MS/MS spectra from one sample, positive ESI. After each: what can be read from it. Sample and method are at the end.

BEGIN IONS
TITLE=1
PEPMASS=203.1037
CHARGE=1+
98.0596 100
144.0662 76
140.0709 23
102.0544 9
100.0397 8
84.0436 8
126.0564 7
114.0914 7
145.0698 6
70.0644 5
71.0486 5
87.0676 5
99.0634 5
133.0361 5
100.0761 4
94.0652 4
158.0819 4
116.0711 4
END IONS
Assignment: Ion formula C8H15N2O4+; adduct and structure open. Likely class: Carboxylic acids and derivatives. (p = 1.00). Observed at 19 s.
Annotated peaks: m/z 70.0644 C4H8N+; m/z 71.0486 C4H7O+; m/z 84.0436 C4H6NO+; m/z 98.0596 C5H8NO+; m/z 100.0397 C4H6NO2+; m/z 100.0761 C5H10NO+; m/z 102.0544 C4H8NO2+; m/z 114.0914 C6H12NO+ (loss of C2H3NO3); m/z 140.0709 C7H10NO2+ (loss of CH5NO2); m/z 144.0662 C6H10NO3+ (loss of C2H5NO)

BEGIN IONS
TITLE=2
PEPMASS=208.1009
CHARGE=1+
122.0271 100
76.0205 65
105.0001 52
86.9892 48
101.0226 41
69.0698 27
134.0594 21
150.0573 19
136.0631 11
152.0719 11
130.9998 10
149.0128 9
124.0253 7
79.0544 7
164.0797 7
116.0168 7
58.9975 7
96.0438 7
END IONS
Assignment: C8H18NO3S+; most likely C8H17NO3S as [M+H]+. No structure assigned. Likely class: Carboxylic acids and derivatives. (p = 0.97). Observed at 23 s.
Possible structures for C8H17NO3S [M+H]+ (probability): 32% Felinine, CC(C)(CCO)SCC(N)C(=O)O; 5% CCCCC(O)NC(CS)C(=O)O (in silico); 3% S-(4-hydroxy-3-methylbutan-2-yl)-cysteine, CC(CO)C(C)SCC(N)C(=O)O; 60% none of these
Annotated peaks: m/z 69.0698 C5H9+; m/z 79.0544 C6H7+; m/z 86.9892 C3H3OS+; m/z 96.0438 C5H6NO+; m/z 101.0226 C4H5O3+; m/z 105.0001 C3H5O2S+; m/z 122.0271 C3H8NO2S+ (loss of C5H10O)

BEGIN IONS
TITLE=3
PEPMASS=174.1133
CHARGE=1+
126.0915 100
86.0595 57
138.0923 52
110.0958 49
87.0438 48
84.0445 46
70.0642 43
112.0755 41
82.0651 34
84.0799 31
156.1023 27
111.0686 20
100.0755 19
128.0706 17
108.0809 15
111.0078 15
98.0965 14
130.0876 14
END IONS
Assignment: C8H16NO3+; most likely C8H15NO3 as [M+H]+. No structure assigned. (p = 0.88). Observed at 20 s.
Annotated peaks: m/z 82.0651 C5H8N+ (loss of C3H8O3); m/z 84.0445 C4H6NO+ (loss of C4H10O2); m/z 84.0799 C5H10N+ (loss of C3H6O3); m/z 86.0595 C4H8NO+ (loss of C4H8O2); m/z 87.0438 C4H7O2+ (loss of C4H9NO); m/z 98.0965 C6H12N+ (loss of C2H4O3); m/z 100.0755 C5H10NO+ (loss of C3H6O2); m/z 108.0809 C7H10N+ (loss of CH6O3); m/z 110.0958 C7H12N+ (loss of CH2O2 + H2O); m/z 112.0755 C6H10NO+ (loss of C2H6O2); m/z 126.0915 C7H12NO+ (loss of CH4O2); m/z 128.0706 C6H10NO2+ (loss of C2H6O); m/z 138.0923 C8H12NO+ (loss of 2 H2O); m/z 156.1023 C8H14NO2+ (loss of H2O)

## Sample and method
Source given for the study: food metagenome
Acquired on: maXis
Extract: methanol
Time: day 21 of fermentation
Strain: apple variety Granny
Method: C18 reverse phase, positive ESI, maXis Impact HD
Latitude and longitude as deposited: 33.09 N, 116.64 W
Material: particulate matter from fermenting juice
Title: GFOP - Food - Plate1-26;28
MassIVE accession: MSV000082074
